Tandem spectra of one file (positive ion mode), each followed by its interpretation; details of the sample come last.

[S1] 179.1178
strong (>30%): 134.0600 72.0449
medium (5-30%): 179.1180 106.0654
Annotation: Composition C10H15N2O+; not identified further. Likely class: Benzene and substituted derivatives. RT = 5.8 min.
Peak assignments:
  179.1180 = C10H15N2O+ (precursor)
  134.0600 = C8H8NO+ (loss of C2H7N)
  106.0654 = C7H8N+ (loss of C3H7NO)
  72.0449 = C3H6NO+

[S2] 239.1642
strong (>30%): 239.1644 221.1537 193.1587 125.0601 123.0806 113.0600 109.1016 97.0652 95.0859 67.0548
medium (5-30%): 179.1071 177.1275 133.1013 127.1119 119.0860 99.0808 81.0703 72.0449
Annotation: Composition C14H23O3+; not identified further. RT = 5.8 min.
Peak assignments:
  239.1644 = C14H23O3+ (precursor)
  221.1537 = C14H21O2+ (loss of H2O)
  193.1587 = C13H21O+ (loss of CH2O2)
  179.1071 = C11H15O2+ (loss of C3H8O)
  177.1275 = C12H17O+ (loss of C2H6O2)
  133.1013 = C10H13+
  127.1119 = C8H15O+
  125.0601 = C7H9O2+
  123.0806 = C8H11O+
  119.0860 = C9H11+
  113.0600 = C6H9O2+
  109.1016 = C8H13+
  99.0808 = C6H11O+
  97.0652 = C6H9O+
  95.0859 = C7H11+
  81.0703 = C6H9+
  67.0548 = C5H7+

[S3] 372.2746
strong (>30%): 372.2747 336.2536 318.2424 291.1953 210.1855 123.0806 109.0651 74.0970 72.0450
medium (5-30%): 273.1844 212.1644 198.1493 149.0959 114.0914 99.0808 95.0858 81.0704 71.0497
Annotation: C20H38NO5+; most likely C20H37NO5 as [M+H]+. No structure assigned. RT = 5.8 min.
Peak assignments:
  372.2747 = C20H38NO5+ (precursor)
  336.2536 = C20H34NO3+ (loss of 2 H2O)
  291.1953 = C18H27O3+ (loss of C2H11NO2)
  212.1644 = C12H22NO2+
  210.1855 = C13H24NO+
  198.1493 = C11H20NO2+
  149.0959 = C10H13O+
  123.0806 = C8H11O+
  114.0914 = C6H12NO+
  109.0651 = C7H9O+
  99.0808 = C6H11O+
  95.0858 = C7H11+
  81.0704 = C6H9+
  74.0970 = C4H12N+
  72.0450 = C3H6NO+
  71.0497 = C4H7O+

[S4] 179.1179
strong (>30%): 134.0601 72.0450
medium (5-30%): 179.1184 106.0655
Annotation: Composition C10H15N2O+; not identified further. RT = 5.9 min.
Peak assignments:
  179.1184 = C10H15N2O+ (precursor)
  134.0601 = C8H8NO+ (loss of C2H7N)
  106.0655 = C7H8N+ (loss of C3H7NO)
  72.0450 = C3H6NO+

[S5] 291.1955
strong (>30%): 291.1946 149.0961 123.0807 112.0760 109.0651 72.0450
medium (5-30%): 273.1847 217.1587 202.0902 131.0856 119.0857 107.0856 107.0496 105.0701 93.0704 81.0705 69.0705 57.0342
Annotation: Composition C18H27O3+; not identified further. May be an in-source fragment of S3. RT = 5.9 min.
Peak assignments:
  291.1946 = C18H27O3+ (precursor)
  273.1847 = C18H25O2+ (loss of H2O)
  217.1587 = C15H21O+ (loss of C3H6O2)
  149.0961 = C10H13O+
  131.0856 = C10H11+
  123.0807 = C8H11O+
  119.0857 = C9H11+
  109.0651 = C7H9O+
  107.0856 = C8H11+
  107.0496 = C7H7O+
  105.0701 = C8H9+
  93.0704 = C7H9+
  81.0705 = C6H9+
  69.0705 = C5H9+
  57.0342 = C3H5O+

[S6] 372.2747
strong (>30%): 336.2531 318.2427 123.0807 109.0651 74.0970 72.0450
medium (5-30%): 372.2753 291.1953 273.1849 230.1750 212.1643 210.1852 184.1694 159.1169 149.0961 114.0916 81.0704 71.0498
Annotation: Composition C20H38NO5+; not identified further. RT = 5.9 min.
Peak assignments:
  372.2753 = C20H38NO5+ (precursor)
  318.2427 = C20H32NO2+ (loss of 3 H2O)
  273.1849 = C18H25O2+ (loss of C2H13NO3)
  230.1750 = C12H24NO3+
  212.1643 = C12H22NO2+
  210.1852 = C13H24NO+
  184.1694 = C11H22NO+
  159.1169 = C12H15+
  149.0961 = C10H13O+
  123.0807 = C8H11O+
  114.0916 = C6H12NO+
  109.0651 = C7H9O+
  81.0704 = C6H9+
  74.0970 = C4H12N+
  72.0450 = C3H6NO+
  71.0498 = C4H7O+

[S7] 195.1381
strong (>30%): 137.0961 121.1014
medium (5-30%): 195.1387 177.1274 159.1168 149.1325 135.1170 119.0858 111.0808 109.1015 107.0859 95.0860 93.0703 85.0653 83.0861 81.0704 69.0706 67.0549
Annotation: Composition C12H19O2+; not identified further. RT = 5.9 min.
Peak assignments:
  195.1387 = C12H19O2+ (precursor)
  177.1274 = C12H17O+ (loss of H2O)
  159.1168 = C12H15+ (loss of 2 H2O)
  149.1325 = C11H17+ (loss of CH2O2)
  137.0961 = C9H13O+ (loss of C3H6O)
  135.1170 = C10H15+ (loss of C2H4O2)
  121.1014 = C9H13+ (loss of C3H6O2)
  119.0858 = C9H11+ (loss of C3H8O2)
  111.0808 = C7H11O+ (loss of C5H8O)
  109.1015 = C8H13+ (loss of C4H6O2)
  107.0859 = C8H11+ (loss of C4H8O2)
  95.0860 = C7H11+
  93.0703 = C7H9+
  85.0653 = C5H9O+
  83.0861 = C6H11+
  81.0704 = C6H9+
  69.0706 = C5H9+
  67.0549 = C5H7+

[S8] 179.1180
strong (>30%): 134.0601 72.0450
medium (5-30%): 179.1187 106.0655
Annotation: Composition C10H15N2O+; not identified further. RT = 6.0 min.
Peak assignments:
  179.1187 = C10H15N2O+ (precursor)
  134.0601 = C8H8NO+ (loss of C2H7N)
  106.0655 = C7H8N+ (loss of C3H7NO)
  72.0450 = C3H6NO+

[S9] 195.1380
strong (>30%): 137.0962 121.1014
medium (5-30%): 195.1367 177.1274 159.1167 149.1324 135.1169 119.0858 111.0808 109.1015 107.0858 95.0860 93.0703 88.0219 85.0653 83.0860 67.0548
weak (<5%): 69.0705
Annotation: Composition C12H19O2+; not identified further. RT = 6.0 min.
Peak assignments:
  195.1367 = C12H19O2+ (precursor)
  177.1274 = C12H17O+ (loss of H2O)
  159.1167 = C12H15+ (loss of 2 H2O)
  149.1324 = C11H17+ (loss of CH2O2)
  137.0962 = C9H13O+ (loss of C3H6O)
  135.1169 = C10H15+ (loss of C2H4O2)
  121.1014 = C9H13+ (loss of C3H6O2)
  119.0858 = C9H11+ (loss of C3H8O2)
  111.0808 = C7H11O+ (loss of C5H8O)
  109.1015 = C8H13+ (loss of C4H6O2)
  107.0858 = C8H11+ (loss of C4H8O2)
  95.0860 = C7H11+
  93.0703 = C7H9+
  85.0653 = C5H9O+
  83.0860 = C6H11+
  69.0705 = C5H9+
  67.0548 = C5H7+

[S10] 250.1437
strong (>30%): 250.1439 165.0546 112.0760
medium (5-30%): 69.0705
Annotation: Composition C14H20NO3+; not identified further. RT = 6.0 min.
Peak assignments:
  250.1439 = C14H20NO3+ (precursor)
  165.0546 = C9H9O3+ (loss of C5H11N)
  112.0760 = C6H10NO+
  69.0705 = C5H9+

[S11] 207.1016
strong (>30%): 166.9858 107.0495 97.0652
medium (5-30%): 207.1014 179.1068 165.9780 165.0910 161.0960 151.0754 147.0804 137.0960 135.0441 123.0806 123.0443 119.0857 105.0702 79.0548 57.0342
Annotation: Composition C12H15O3+; not identified further. RT = 6.1 min.
Peak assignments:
  207.1014 = C12H15O3+ (precursor)
  179.1068 = C11H15O2+ (loss of CO)
  165.0910 = C10H13O2+ (loss of C2H2O)
  161.0960 = C11H13O+ (loss of CH2O2)
  151.0754 = C9H11O2+ (loss of C3H4O)
  147.0804 = C10H11O+ (loss of C2H4O2)
  137.0960 = C9H13O+ (loss of C3H2O2)
  135.0441 = C8H7O2+ (loss of C4H8O)
  123.0806 = C8H11O+ (loss of C4H4O2)
  123.0443 = C7H7O2+ (loss of C5H8O)
  119.0857 = C9H11+ (loss of C3H4O3)
  107.0495 = C7H7O+
  105.0702 = C8H9+
  97.0652 = C6H9O+
  79.0548 = C6H7+
  57.0342 = C3H5O+

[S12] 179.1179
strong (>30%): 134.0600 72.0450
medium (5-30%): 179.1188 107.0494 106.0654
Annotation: Composition C10H15N2O+; not identified further. RT = 6.1 min.
Peak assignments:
  179.1188 = C10H15N2O+ (precursor)
  134.0600 = C8H8NO+ (loss of C2H7N)
  107.0494 = C7H7O+ (loss of C3H8N2)
  106.0654 = C7H8N+ (loss of C3H7NO)
  72.0450 = C3H6NO+

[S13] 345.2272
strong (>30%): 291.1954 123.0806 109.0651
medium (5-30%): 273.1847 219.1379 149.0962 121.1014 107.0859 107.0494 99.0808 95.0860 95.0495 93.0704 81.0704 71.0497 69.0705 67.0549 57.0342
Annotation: C18H33O6+; most likely C18H32O6 as [M+H]+. No structure assigned. RT = 6.1 min.
Candidates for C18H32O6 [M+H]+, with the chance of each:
  delta14-9-PhytoF, CCC(O)C=CC(O)C1CC(O)C(CCCCCCCC(=O)O)O1 (0.08)
  FA 18:2+4O, CCC(O)C1CC(O)C(C=CC(O)CCCCCCCC(=O)O)O1 (0.05)
  delta14-10-PhytoF, CCC(O)C=CC1OC(C(O)CCCCCCCC(=O)O)CC1O (0.04)
  something else (0.83)
Peak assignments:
  291.1954 = C18H27O3+ (loss of 3 H2O)
  273.1847 = C18H25O2+ (loss of H8O4)
  149.0962 = C10H13O+
  123.0806 = C8H11O+
  121.1014 = C9H13+
  109.0651 = C7H9O+
  107.0859 = C8H11+
  107.0494 = C7H7O+
  99.0808 = C6H11O+
  95.0860 = C7H11+
  95.0495 = C6H7O+
  93.0704 = C7H9+
  81.0704 = C6H9+
  71.0497 = C4H7O+
  69.0705 = C5H9+
  67.0549 = C5H7+
  57.0342 = C3H5O+

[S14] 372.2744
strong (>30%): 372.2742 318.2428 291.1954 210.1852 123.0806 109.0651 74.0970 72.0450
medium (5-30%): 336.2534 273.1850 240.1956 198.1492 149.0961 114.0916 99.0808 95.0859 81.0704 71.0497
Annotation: Composition C20H38NO5+; not identified further. RT = 6.1 min.
Peak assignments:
  372.2742 = C20H38NO5+ (precursor)
  336.2534 = C20H34NO3+ (loss of 2 H2O)
  318.2428 = C20H32NO2+ (loss of 3 H2O)
  291.1954 = C18H27O3+ (loss of C2H11NO2)
  273.1850 = C18H25O2+ (loss of C2H13NO3)
  240.1956 = C14H26NO2+
  210.1852 = C13H24NO+
  198.1492 = C11H20NO2+
  149.0961 = C10H13O+
  123.0806 = C8H11O+
  114.0916 = C6H12NO+
  109.0651 = C7H9O+
  99.0808 = C6H11O+
  95.0859 = C7H11+
  81.0704 = C6H9+
  74.0970 = C4H12N+
  72.0450 = C3H6NO+
  71.0497 = C4H7O+

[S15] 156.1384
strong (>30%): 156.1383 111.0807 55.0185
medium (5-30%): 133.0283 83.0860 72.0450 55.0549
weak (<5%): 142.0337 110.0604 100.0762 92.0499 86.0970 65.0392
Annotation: C9H18NO+; most likely C9H17NO as [M+H]+. No structure assigned. RT = 6.2 min.
Candidates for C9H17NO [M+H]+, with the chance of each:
  N,N-dimethylhept-2-enamide, CCCCC=CC(=O)N(C)C (0.34)
  something else (0.66)
Peak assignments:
  156.1383 = C9H18NO+ (precursor)
  111.0807 = C7H11O+ (loss of C2H7N)
  100.0762 = C5H10NO+ (loss of C4H8)
  86.0970 = C5H12N+ (loss of C4H6O)
  83.0860 = C6H11+ (loss of C3H7NO)
  72.0450 = C3H6NO+ (loss of C6H12)
  65.0392 = C5H5+ (loss of C4H13NO)
  55.0549 = C4H7+
  55.0185 = C3H3O+

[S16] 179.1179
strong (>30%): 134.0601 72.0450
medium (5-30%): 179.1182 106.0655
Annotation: Composition C10H15N2O+; not identified further. Likely class: Benzene and substituted derivatives. RT = 6.2 min.
Peak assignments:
  179.1182 = C10H15N2O+ (precursor)
  134.0601 = C8H8NO+ (loss of C2H7N)
  106.0655 = C7H8N+ (loss of C3H7NO)
  72.0450 = C3H6NO+

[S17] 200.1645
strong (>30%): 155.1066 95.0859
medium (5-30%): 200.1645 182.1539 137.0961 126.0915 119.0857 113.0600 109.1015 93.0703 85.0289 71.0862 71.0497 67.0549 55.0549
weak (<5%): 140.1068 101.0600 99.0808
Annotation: Composition C11H22NO2+; not identified further. RT = 6.2 min.
Peak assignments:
  200.1645 = C11H22NO2+ (precursor)
  182.1539 = C11H20NO+ (loss of H2O)
  155.1066 = C9H15O2+ (loss of C2H7N)
  140.1068 = C8H14NO+ (loss of C3H8O)
  137.0961 = C9H13O+ (loss of C2H9NO)
  126.0915 = C7H12NO+ (loss of C4H10O)
  119.0857 = C9H11+ (loss of C2H11NO2)
  113.0600 = C6H9O2+ (loss of C5H13N)
  109.1015 = C8H13+ (loss of C3H9NO2)
  101.0600 = C5H9O2+ (loss of C6H13N)
  99.0808 = C6H11O+
  95.0859 = C7H11+
  93.0703 = C7H9+
  85.0289 = C4H5O2+
  71.0862 = C5H11+
  71.0497 = C4H7O+
  67.0549 = C5H7+
  55.0549 = C4H7+

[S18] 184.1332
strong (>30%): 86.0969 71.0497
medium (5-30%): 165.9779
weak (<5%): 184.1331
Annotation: Composition C10H18NO2+; not identified further. RT = 6.2 min.
Peak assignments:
  184.1331 = C10H18NO2+ (precursor)
  86.0969 = C5H12N+ (loss of C5H6O2)
  71.0497 = C4H7O+

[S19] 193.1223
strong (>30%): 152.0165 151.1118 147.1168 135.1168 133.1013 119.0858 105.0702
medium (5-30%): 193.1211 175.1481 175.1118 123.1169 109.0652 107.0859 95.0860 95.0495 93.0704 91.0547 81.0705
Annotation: Composition C12H17O2+; not identified further. RT = 6.2 min.
Candidates, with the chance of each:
  Jasmonic acid, CCC=CCC1C(=O)CCC1CC(=O)O as [M+H-H2O]+ (0.47)
  C=C(C)C1C=CC2(C)OC(=O)CC2C1 as [M+H]+ (0.03)
  something else (0.50)
Peak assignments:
  193.1211 = C12H17O2+ (precursor)
  175.1118 = C12H15O+ (loss of H2O)
  151.1118 = C10H15O+ (loss of C2H2O)
  147.1168 = C11H15+ (loss of CH2O2)
  135.1168 = C10H15+ (loss of C2H2O2)
  133.1013 = C10H13+ (loss of C2H4O2)
  123.1169 = C9H15+ (loss of C3H2O2)
  119.0858 = C9H11+ (loss of C3H6O2)
  109.0652 = C7H9O+ (loss of C5H8O)
  107.0859 = C8H11+ (loss of C4H6O2)
  105.0702 = C8H9+ (loss of C4H8O2)
  95.0860 = C7H11+ (loss of C5H6O2)
  95.0495 = C6H7O+ (loss of C6H10O)
  93.0704 = C7H9+
  91.0547 = C7H7+
  81.0705 = C6H9+

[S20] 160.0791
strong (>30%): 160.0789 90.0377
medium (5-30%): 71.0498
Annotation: Composition C7H14NOS+; not identified further. RT = 6.2 min.
Peak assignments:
  160.0789 = C7H14NOS+ (precursor)
  90.0377 = C3H8NS+ (loss of C4H6O)
  71.0498 = C4H7O+ (loss of C3H7NS)

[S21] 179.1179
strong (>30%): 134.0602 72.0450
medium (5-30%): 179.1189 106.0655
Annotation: Composition C10H15N2O+; not identified further. RT = 6.3 min.
Peak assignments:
  179.1189 = C10H15N2O+ (precursor)
  134.0602 = C8H8NO+ (loss of C2H7N)
  106.0655 = C7H8N+ (loss of C3H7NO)
  72.0450 = C3H6NO+

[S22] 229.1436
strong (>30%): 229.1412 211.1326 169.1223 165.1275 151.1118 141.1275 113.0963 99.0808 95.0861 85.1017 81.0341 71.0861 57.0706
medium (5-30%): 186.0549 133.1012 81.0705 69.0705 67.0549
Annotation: Composition C12H21O4+; not identified further. RT = 6.3 min.
Peak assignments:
  211.1326 = C12H19O3+ (loss of H2O)
  169.1223 = C10H17O2+ (loss of C2H4O2)
  165.1275 = C11H17O+ (loss of CH2O2 + H2O)
  151.1118 = C10H15O+ (loss of C2H6O3)
  141.1275 = C9H17O+ (loss of C3H4O3)
  133.1012 = C10H13+ (loss of C2H8O4)
  113.0963 = C7H13O+
  99.0808 = C6H11O+
  95.0861 = C7H11+
  85.1017 = C6H13+
  81.0705 = C6H9+
  81.0341 = C5H5O+
  71.0861 = C5H11+
  69.0705 = C5H9+
  67.0549 = C5H7+
  57.0706 = C4H9+

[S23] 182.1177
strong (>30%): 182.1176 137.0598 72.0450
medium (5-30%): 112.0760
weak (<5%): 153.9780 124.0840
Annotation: Composition C10H16NO2+; not identified further. RT = 6.3 min.
Peak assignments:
  182.1176 = C10H16NO2+ (precursor)
  137.0598 = C8H9O2+ (loss of C2H7N)
  112.0760 = C6H10NO+ (loss of C4H6O)
  72.0450 = C3H6NO+

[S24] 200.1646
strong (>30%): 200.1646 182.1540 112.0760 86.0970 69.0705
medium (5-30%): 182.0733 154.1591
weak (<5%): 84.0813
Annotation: C11H22NO2+; most likely C11H21NO2 as [M+H]+. No structure assigned. RT = 6.3 min.
Peak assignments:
  200.1646 = C11H22NO2+ (precursor)
  182.1540 = C11H20NO+ (loss of H2O)
  154.1591 = C10H20N+ (loss of CH2O2)
  112.0760 = C6H10NO+ (loss of C5H12O)
  86.0970 = C5H12N+
  84.0813 = C5H10N+
  69.0705 = C5H9+

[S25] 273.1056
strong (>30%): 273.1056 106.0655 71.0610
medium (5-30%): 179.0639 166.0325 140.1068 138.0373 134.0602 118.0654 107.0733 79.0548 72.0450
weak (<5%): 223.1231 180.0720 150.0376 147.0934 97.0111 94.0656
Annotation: C15H17N2OS+; most likely C15H16N2OS as [M+H]+. No structure assigned. RT = 6.3 min.
Peak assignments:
  273.1056 = C15H17N2OS+ (precursor)
  223.1231 = C15H15N2+ (loss of H2OS)
  179.0639 = C9H11N2S+ (loss of C6H6O)
  166.0325 = C8H8NOS+
  150.0376 = C8H8NS+
  138.0373 = C7H8NS+
  134.0602 = C8H8NO+
  118.0654 = C8H8N+
  107.0733 = C7H9N+•
  106.0655 = C7H8N+
  97.0111 = C5H5S+
  94.0656 = C6H8N+
  79.0548 = C6H7+
  72.0450 = C3H6NO+
  71.0610 = C3H7N2+

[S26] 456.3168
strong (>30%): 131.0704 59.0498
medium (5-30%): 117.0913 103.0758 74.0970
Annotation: C21H46NO9+; most likely C21H42O9 as [M+NH4]+. No structure assigned. RT = 6.4 min.
Candidates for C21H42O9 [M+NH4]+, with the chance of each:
  CC(O)COC(C)COC(C)COC(C)COC(C)COC(C)COC(C)C(=O)O (in silico) (0.06)
  CC(O)COC(C)COC(C)COC(C)COC(C)COC(C)COCCC(=O)O (0.04)
  something else (0.90)
Peak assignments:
  131.0704 = C6H11O3+
  117.0913 = C6H13O2+
  103.0758 = C5H11O2+
  59.0498 = C3H7O+

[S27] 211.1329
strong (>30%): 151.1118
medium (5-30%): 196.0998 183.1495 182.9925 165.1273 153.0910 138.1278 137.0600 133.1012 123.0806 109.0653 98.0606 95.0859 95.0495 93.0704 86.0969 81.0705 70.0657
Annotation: Level 4: C12H19O3+. RT = 6.4 min.
Peak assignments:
  165.1273 = C11H17O+ (loss of CH2O2)
  153.0910 = C9H13O2+ (loss of C3H6O)
  151.1118 = C10H15O+ (loss of C2H4O2)
  137.0600 = C8H9O2+ (loss of C4H10O)
  133.1012 = C10H13+ (loss of C2H6O3)
  123.0806 = C8H11O+ (loss of C4H8O2)
  109.0653 = C7H9O+
  95.0859 = C7H11+
  95.0495 = C6H7O+
  93.0704 = C7H9+
  81.0705 = C6H9+

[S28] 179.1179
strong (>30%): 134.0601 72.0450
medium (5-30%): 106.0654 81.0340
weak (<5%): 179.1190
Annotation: Composition C10H15N2O+; not identified further. Likely class: Benzene and substituted derivatives. RT = 6.4 min.
Peak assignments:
  179.1190 = C10H15N2O+ (precursor)
  134.0601 = C8H8NO+ (loss of C2H7N)
  106.0654 = C7H8N+ (loss of C3H7NO)
  81.0340 = C5H5O+ (loss of C5H10N2)
  72.0450 = C3H6NO+

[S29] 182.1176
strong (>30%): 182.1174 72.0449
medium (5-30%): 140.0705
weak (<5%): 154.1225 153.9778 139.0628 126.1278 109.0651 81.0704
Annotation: Composition C10H16NO2+; not identified further. RT = 6.4 min.
Peak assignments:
  182.1174 = C10H16NO2+ (precursor)
  154.1225 = C9H16NO+ (loss of CO)
  140.0705 = C7H10NO2+ (loss of C3H6)
  126.1278 = C8H16N+ (loss of C2O2)
  109.0651 = C7H9O+ (loss of C3H7NO)
  81.0704 = C6H9+
  72.0449 = C3H6NO+

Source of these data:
Mass spectrometer: Q Exactive HF
Preparation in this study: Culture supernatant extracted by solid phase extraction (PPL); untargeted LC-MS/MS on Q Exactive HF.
Material: culture supernatant
Extract: solid phase extraction (PPL)
Data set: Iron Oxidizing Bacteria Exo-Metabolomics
